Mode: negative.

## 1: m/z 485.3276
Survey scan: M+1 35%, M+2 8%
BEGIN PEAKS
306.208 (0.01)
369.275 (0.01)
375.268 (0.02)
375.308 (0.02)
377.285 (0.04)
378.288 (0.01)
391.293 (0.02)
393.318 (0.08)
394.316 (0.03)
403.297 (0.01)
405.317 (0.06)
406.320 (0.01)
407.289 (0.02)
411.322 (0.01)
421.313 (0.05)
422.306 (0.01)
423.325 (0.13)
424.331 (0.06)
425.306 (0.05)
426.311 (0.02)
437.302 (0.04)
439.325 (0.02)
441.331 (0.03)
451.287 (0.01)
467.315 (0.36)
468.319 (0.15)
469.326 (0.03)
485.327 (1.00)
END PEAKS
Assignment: Composition C30H45O5-; not identified further. Observed at 72 s. Energy setting: 20.
Peaks: 375.268: C27H35O-; 375.308: C28H39-; 377.285: C27H37O-; 393.318: C28H41O-; 405.317: C29H41O-; 421.313: C29H41O2-; 423.325: C29H43O2-; 425.306: C28H41O3-; 439.325: C29H43O3-; 467.315: C30H43O4-; 485.327: C30H45O5- (precursor)

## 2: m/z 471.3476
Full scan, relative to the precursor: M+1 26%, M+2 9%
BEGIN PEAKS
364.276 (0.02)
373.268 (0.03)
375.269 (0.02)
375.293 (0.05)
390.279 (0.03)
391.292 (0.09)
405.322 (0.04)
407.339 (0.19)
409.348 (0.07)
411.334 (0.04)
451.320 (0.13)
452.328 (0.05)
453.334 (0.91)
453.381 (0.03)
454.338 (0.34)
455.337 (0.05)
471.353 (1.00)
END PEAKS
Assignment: Composition C30H47O4-; not identified further. Observed at 84 s. Energy setting: 20.
Peaks: 375.293: C24H39O3-; 409.348: C29H45O-; 453.334: C30H45O3-; 471.353: C30H47O4- (precursor)

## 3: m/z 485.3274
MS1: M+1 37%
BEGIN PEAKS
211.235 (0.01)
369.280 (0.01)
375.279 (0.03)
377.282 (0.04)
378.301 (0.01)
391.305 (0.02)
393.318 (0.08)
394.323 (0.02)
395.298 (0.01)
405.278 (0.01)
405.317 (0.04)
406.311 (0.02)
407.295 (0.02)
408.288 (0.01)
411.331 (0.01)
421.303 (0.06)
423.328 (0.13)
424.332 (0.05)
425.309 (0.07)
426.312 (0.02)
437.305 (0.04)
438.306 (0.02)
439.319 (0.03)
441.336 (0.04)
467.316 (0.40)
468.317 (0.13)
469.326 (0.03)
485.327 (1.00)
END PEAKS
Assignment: Composition C30H45O5-; not identified further. Likely class: Prenol lipids. Observed at 73 s. Energy setting: 20.
Peaks: 391.305: C28H39O-; 393.318: C28H41O-; 405.317: C29H41O-; 407.295: C28H39O2-; 423.328: C29H43O2-; 425.309: C28H41O3-; 437.305: C29H41O3-; 439.319: C29H43O3-; 441.336: C29H45O3-; 467.316: C30H43O4-; 485.327: C30H45O5- (precursor)

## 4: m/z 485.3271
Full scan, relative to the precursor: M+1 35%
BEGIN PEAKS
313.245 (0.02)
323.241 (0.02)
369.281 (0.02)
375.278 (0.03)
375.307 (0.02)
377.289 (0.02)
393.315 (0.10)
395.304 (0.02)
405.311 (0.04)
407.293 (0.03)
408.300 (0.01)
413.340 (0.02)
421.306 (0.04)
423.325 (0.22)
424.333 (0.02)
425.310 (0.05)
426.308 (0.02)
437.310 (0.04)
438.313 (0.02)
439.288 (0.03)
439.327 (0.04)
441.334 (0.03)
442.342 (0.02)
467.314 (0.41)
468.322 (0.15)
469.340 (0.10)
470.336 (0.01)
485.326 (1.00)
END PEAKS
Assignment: Composition C30H45O5-; not identified further. Observed at 75 s. Energy setting: 20.
Peaks: 323.241: C23H31O-; 369.281: C25H37O2-; 377.289: C27H37O-; 393.315: C28H41O-; 407.293: C28H39O2-; 423.325: C29H43O2-; 425.310: C28H41O3-; 437.310: C29H41O3-; 439.288: C28H39O4-; 439.327: C29H43O3-; 441.334: C29H45O3-; 467.314: C30H43O4-; 485.326: C30H45O5- (precursor)

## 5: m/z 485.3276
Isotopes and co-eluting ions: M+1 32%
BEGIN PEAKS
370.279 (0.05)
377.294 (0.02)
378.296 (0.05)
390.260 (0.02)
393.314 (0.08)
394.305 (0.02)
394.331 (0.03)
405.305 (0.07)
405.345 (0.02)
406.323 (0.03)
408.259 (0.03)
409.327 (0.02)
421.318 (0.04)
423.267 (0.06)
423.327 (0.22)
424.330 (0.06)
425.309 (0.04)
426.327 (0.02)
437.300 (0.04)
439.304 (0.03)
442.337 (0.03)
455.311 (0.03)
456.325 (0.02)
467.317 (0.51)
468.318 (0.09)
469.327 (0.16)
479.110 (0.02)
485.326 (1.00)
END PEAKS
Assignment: Composition C30H45O5-; not identified further. Observed at 76 s. Energy setting: 20.
Peaks: 393.314: C28H41O-; 405.305: C25H41O4-; 423.327: C29H43O2-; 425.309: C28H41O3-; 467.317: C30H43O4-; 485.326: C30H45O5- (precursor)

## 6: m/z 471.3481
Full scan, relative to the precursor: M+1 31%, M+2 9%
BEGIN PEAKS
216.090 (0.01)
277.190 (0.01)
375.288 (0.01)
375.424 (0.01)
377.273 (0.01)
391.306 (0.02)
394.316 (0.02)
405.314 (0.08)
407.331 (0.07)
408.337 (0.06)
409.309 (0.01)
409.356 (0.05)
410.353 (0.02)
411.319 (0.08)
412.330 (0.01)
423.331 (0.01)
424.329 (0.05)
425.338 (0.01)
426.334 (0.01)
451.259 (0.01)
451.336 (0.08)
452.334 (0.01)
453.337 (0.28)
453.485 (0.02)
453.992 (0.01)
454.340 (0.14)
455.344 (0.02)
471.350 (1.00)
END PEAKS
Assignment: Composition C30H47O4-; not identified further. Likely class: Prenol lipids. Observed at 89 s. Energy setting: 20.
Peaks: 375.288: C24H39O3-; 377.273: C23H37O4-; 391.306: C28H39O-; 405.314: C29H41O-; 407.331: C29H43O-; 409.309: C28H41O2-; 453.337: C30H45O3-; 471.350: C30H47O4- (precursor)

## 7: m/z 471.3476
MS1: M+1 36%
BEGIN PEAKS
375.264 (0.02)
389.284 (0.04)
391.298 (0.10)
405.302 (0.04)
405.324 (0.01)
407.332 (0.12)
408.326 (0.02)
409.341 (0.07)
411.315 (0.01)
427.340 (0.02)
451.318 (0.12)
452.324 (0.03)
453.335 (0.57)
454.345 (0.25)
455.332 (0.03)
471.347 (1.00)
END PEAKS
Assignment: Composition C30H47O4-; not identified further. Observed at 87 s. Energy setting: 20.
Peaks: 389.284: C28H37O-; 391.298: C28H39O-; 405.302: C25H41O4-; 407.332: C29H43O-; 453.335: C30H45O3-; 471.347: C30H47O4- (precursor)

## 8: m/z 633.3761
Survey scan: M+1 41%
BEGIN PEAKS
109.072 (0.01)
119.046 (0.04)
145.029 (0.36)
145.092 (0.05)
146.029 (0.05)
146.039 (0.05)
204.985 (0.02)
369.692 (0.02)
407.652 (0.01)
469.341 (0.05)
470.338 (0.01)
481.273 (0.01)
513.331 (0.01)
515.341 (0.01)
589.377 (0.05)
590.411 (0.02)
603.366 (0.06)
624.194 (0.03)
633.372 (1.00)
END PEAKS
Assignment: Unassigned. Observed at 79 s. Energy setting: 20.

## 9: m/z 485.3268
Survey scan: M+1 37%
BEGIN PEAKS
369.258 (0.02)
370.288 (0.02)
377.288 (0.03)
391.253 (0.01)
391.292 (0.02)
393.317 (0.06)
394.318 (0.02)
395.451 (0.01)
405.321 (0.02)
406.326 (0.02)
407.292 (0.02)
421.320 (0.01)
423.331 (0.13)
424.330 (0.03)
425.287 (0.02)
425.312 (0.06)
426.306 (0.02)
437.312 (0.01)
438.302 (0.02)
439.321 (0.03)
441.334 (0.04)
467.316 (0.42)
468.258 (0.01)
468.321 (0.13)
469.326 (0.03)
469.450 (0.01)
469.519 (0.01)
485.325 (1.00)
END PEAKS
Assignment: Composition C30H45O5-; not identified further. Observed at 74 s. Energy setting: 20.
Peaks: 369.258: C28H33-; 377.288: C27H37O-; 393.317: C28H41O-; 405.321: C29H41O-; 423.331: C29H43O2-; 425.312: C28H41O3-; 439.321: C29H43O3-; 441.334: C29H45O3-; 467.316: C30H43O4-; 485.325: C30H45O5- (precursor)

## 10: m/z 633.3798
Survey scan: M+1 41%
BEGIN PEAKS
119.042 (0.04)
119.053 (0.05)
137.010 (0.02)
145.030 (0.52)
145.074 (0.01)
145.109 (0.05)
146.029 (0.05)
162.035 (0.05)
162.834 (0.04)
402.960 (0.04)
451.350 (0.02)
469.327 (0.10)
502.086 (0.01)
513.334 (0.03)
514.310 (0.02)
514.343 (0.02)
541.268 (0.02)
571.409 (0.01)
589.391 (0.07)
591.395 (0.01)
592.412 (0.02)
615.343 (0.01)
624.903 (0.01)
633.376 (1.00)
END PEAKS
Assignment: Likely formula C39H54O7 ([M-H]-, ion C39H53O7-). Observed at 78 s. Energy setting: 20.
Peaks: 145.030: C9H5O2-; 513.334: C35H45O3-; 589.391: C38H53O5-; 633.376: C39H53O7- (precursor)

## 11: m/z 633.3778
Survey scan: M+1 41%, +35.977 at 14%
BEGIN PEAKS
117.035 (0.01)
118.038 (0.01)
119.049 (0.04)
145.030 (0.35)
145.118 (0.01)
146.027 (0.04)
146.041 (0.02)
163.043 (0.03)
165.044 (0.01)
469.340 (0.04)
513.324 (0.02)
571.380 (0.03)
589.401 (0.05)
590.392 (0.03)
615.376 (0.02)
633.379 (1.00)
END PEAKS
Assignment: Likely formula C39H54O7 ([M-H]-, ion C39H53O7-). Observed at 88 s. Energy setting: 20.
Ranked candidates for C39H54O7 [M-H]-: 3-O-Coumaroylarjunolic acid, CC1(C)CCC2(C(=O)O)CCC3(C)C(=CCC4C5(C)CC(O)C(OC(=O)C=Cc6ccc(O)cc6)C(C)(CO)C5CCC43C)C2C1: 0.14; 3-O-trans-p-coumaroyltormentic acid, CC1CCC2(C(=O)O)CCC3(C)C(=CCC4C5(C)CC(O)C(OC(=O)C=Cc6ccc(O)cc6)C(C)(C)C5CCC43C)C2C1(C)O: 0.07; not listed: 0.79
Peaks: 119.049: C8H7O-; 145.030: C9H5O2-; 513.324: C31H45O6-; 571.380: C38H51O4-; 615.376: C39H51O6-; 633.379: C39H53O7- (precursor)

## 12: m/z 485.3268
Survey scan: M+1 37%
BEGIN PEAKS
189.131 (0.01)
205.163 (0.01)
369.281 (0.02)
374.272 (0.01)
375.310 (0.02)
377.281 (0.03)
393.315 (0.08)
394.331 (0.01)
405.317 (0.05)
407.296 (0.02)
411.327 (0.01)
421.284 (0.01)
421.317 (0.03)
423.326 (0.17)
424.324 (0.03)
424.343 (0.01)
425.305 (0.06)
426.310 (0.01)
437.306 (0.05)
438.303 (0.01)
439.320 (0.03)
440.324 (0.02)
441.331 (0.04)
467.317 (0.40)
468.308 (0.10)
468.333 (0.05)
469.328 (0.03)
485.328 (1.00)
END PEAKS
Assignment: Composition C30H45O5-; not identified further. Observed at 74 s. Energy setting: 20.
Peaks: 369.281: C25H37O2-; 393.315: C28H41O-; 405.317: C29H41O-; 407.296: C28H39O2-; 421.317: C29H41O2-; 423.326: C29H43O2-; 425.305: C28H41O3-; 437.306: C29H41O3-; 439.320: C29H43O3-; 467.317: C30H43O4-; 485.328: C30H45O5- (precursor)

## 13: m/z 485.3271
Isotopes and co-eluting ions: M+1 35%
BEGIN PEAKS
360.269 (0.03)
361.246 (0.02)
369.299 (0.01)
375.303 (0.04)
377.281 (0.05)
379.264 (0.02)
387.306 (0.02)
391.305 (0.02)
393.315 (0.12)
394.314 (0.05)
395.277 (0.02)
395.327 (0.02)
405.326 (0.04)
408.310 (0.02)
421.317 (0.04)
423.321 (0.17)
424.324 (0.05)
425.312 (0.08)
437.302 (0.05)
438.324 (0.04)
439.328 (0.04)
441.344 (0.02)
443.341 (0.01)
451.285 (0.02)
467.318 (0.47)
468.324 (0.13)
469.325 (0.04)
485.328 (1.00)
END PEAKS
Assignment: Composition C30H45O5-; not identified further. Observed at 74 s. Energy setting: 20.
Peaks: 375.303: C28H39-; 379.264: C26H35O2-; 393.315: C28H41O-; 421.317: C29H41O2-; 425.312: C28H41O3-; 441.344: C29H45O3-; 467.318: C30H43O4-; 485.328: C30H45O5- (precursor)

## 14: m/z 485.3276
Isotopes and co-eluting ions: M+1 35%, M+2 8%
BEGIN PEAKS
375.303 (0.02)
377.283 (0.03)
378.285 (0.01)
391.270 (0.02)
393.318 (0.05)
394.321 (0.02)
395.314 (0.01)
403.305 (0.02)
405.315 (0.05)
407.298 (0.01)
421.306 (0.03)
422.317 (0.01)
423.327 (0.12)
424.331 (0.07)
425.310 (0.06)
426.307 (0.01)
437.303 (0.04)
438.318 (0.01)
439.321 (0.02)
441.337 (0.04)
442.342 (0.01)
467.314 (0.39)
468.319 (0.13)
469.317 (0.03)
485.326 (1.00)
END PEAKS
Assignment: Composition C30H45O5-; not identified further. Observed at 72 s. Energy setting: 20.
Peaks: 375.303: C28H39-; 377.283: C27H37O-; 393.318: C28H41O-; 403.305: C29H39O-; 405.315: C29H41O-; 423.327: C29H43O2-; 425.310: C28H41O3-; 437.303: C29H41O3-; 439.321: C29H43O3-; 441.337: C29H45O3-; 467.314: C30H43O4-; 485.326: C30H45O5- (precursor)

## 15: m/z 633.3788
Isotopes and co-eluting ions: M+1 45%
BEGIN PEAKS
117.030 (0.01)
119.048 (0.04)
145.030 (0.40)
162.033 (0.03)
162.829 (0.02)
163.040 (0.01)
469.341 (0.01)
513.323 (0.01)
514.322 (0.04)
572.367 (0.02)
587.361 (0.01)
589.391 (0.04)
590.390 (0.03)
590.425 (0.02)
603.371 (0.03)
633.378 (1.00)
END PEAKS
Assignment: Likely formula C39H54O7 ([M-H]-, ion C39H53O7-). Observed at 85 s. Energy setting: 20.
Ranked candidates for C39H54O7 [M-H]-: 3-O-trans-p-coumaroyltormentic acid, CC1CCC2(C(=O)O)CCC3(C)C(=CCC4C5(C)CC(O)C(OC(=O)C=Cc6ccc(O)cc6)C(C)(C)C5CCC43C)C2C1(C)O: 0.17; 3-O-Coumaroylarjunolic acid, CC1(C)CCC2(C(=O)O)CCC3(C)C(=CCC4C5(C)CC(O)C(OC(=O)C=Cc6ccc(O)cc6)C(C)(CO)C5CCC43C)C2C1: 0.04; CC12C=C3CC(=O)C4C(C)(COC(=O)C=Cc5ccc(O)cc5)C(O)CCC4(C)C3CCC1C1(C)CCC(O)C(C)(CO)C1CC2: 0.03; not listed: 0.76
Peaks: 145.030: C9H5O2-; 589.391: C38H53O5-; 603.371: C38H51O6-; 633.378: C39H53O7- (precursor)

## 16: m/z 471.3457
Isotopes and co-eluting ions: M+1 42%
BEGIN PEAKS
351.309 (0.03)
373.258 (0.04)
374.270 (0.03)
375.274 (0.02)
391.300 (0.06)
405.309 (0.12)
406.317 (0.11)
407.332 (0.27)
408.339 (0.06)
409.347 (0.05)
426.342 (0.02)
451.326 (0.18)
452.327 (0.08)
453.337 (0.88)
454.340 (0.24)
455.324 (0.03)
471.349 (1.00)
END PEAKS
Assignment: Composition C30H47O4-; not identified further. Likely class: Prenol lipids. Observed at 85 s. Energy setting: 20.
Peaks: 373.258: C27H33O-; 391.300: C28H39O-; 407.332: C29H43O-; 409.347: C29H45O-; 453.337: C30H45O3-; 471.349: C30H47O4- (precursor)

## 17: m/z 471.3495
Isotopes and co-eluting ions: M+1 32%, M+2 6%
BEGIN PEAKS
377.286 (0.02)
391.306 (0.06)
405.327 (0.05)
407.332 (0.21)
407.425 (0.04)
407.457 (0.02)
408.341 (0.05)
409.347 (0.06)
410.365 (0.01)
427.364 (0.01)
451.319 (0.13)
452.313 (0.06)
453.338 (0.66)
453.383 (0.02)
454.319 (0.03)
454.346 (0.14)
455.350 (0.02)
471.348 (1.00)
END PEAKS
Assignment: Composition C30H47O4-; not identified further. Observed at 85 s. Energy setting: 20.
Peaks: 391.306: C28H39O-; 407.332: C29H43O-; 409.347: C29H45O-; 453.338: C30H45O3-; 471.348: C30H47O4- (precursor)

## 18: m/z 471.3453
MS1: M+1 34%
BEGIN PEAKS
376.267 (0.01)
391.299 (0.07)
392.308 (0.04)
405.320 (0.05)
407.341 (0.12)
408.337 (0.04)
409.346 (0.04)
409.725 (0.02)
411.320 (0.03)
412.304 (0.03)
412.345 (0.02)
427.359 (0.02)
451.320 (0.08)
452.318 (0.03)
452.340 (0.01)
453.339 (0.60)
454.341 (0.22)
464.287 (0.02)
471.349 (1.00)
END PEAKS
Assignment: Composition C30H47O4-; not identified further. Likely class: Prenol lipids. Observed at 86 s. Energy setting: 20.
Peaks: 391.299: C28H39O-; 405.320: C29H41O-; 409.346: C29H45O-; 453.339: C30H45O3-; 471.349: C30H47O4- (precursor)

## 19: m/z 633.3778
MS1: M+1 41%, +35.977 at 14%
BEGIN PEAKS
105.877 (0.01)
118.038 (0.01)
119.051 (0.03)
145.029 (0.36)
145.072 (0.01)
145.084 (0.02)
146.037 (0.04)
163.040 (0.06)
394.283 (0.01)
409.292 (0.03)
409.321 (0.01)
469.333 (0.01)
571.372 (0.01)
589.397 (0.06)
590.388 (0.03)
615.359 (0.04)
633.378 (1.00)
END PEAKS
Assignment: Likely formula C39H54O7 ([M-H]-, ion C39H53O7-). Observed at 88 s. Energy setting: 20.
Ranked candidates for C39H54O7 [M-H]-: 3-O-Coumaroylarjunolic acid, CC1(C)CCC2(C(=O)O)CCC3(C)C(=CCC4C5(C)CC(O)C(OC(=O)C=Cc6ccc(O)cc6)C(C)(CO)C5CCC43C)C2C1: 0.14; 3-O-trans-p-coumaroyltormentic acid, CC1CCC2(C(=O)O)CCC3(C)C(=CCC4C5(C)CC(O)C(OC(=O)C=Cc6ccc(O)cc6)C(C)(C)C5CCC43C)C2C1(C)O: 0.07; not listed: 0.79
Peaks: 119.051: C8H7O-; 145.029: C9H5O2-; 163.040: C9H7O3-; 409.292: C31H37-; 589.397: C38H53O5-; 633.378: C39H53O7- (precursor)

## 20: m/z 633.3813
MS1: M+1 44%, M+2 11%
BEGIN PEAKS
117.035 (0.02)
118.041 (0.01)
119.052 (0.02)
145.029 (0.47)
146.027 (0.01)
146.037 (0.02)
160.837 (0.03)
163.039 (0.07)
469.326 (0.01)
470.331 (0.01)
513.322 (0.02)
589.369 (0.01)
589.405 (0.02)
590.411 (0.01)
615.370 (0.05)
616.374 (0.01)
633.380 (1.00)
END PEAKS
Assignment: Likely formula C39H54O7 ([M-H]-, ion C39H53O7-). Observed at 89 s. Energy setting: 20.
Ranked candidates for C39H54O7 [M-H]-: 3-O-trans-p-coumaroyltormentic acid, CC1CCC2(C(=O)O)CCC3(C)C(=CCC4C5(C)CC(O)C(OC(=O)C=Cc6ccc(O)cc6)C(C)(C)C5CCC43C)C2C1(C)O: 0.26; 3-trans-p-Coumaroylrotundic acid, CC1CCC2(C(=O)O)CCC3(C)C(=CCC4C5(C)CCC(OC(=O)C=Cc6ccc(O)cc6)C(C)(CO)C5CCC43C)C2C1(C)O: 0.04; CC12C=C3CC(=O)C4C(C)(COC(=O)C=Cc5ccc(O)cc5)C(O)CCC4(C)C3CCC1C1(C)CCC(O)C(C)(CO)C1CC2: 0.03; 3-O-Coumaroylarjunolic acid, CC1(C)CCC2(C(=O)O)CCC3(C)C(=CCC4C5(C)CC(O)C(OC(=O)C=Cc6ccc(O)cc6)C(C)(CO)C5CCC43C)C2C1: 0.03; not listed: 0.64
Peaks: 145.029: C9H5O2-; 163.039: C9H7O3-; 615.370: C39H51O6-; 633.380: C39H53O7- (precursor)

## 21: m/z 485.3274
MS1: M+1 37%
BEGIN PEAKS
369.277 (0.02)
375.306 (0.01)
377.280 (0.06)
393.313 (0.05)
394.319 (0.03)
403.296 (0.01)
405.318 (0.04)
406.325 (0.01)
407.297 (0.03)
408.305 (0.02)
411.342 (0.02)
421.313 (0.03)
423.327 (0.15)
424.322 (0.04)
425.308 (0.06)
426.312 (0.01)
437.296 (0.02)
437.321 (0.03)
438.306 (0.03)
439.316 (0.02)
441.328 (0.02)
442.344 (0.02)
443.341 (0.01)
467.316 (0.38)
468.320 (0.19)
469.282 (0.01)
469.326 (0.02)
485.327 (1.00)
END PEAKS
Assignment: Composition C30H45O5-; not identified further. Likely class: Prenol lipids. Observed at 73 s. Energy setting: 20.
Peaks: 369.277: C25H37O2-; 393.313: C28H41O-; 405.318: C29H41O-; 407.297: C28H39O2-; 421.313: C29H41O2-; 423.327: C29H43O2-; 425.308: C28H41O3-; 467.316: C30H43O4-; 485.327: C30H45O5- (precursor)

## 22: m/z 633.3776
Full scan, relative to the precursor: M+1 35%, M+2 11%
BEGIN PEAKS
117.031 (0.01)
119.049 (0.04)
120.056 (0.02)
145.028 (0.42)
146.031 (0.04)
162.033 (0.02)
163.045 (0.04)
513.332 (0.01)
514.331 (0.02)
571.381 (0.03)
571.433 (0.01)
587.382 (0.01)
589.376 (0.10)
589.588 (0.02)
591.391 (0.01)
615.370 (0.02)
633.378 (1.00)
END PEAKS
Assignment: Likely formula C39H54O7 ([M-H]-, ion C39H53O7-). Observed at 87 s. Energy setting: 20.
Ranked candidates for C39H54O7 [M-H]-: 3-O-trans-p-coumaroyltormentic acid, CC1CCC2(C(=O)O)CCC3(C)C(=CCC4C5(C)CC(O)C(OC(=O)C=Cc6ccc(O)cc6)C(C)(C)C5CCC43C)C2C1(C)O: 0.18; 3-O-Coumaroylarjunolic acid, CC1(C)CCC2(C(=O)O)CCC3(C)C(=CCC4C5(C)CC(O)C(OC(=O)C=Cc6ccc(O)cc6)C(C)(CO)C5CCC43C)C2C1: 0.04; CC12C=C3CC(=O)C4C(C)(COC(=O)C=Cc5ccc(O)cc5)C(O)CCC4(C)C3CCC1C1(C)CCC(O)C(C)(CO)C1CC2: 0.03; not listed: 0.75
Peaks: 119.049: C8H7O-; 145.028: C9H5O2-; 571.381: C38H51O4-; 615.370: C39H51O6-; 633.378: C39H53O7- (precursor)

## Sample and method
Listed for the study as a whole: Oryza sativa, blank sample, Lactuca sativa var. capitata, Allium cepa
Acquired on: Waters Xevo G2 Q-Tof
Sample metadata: organism: Malus domestica; tissue: pericarp
Title: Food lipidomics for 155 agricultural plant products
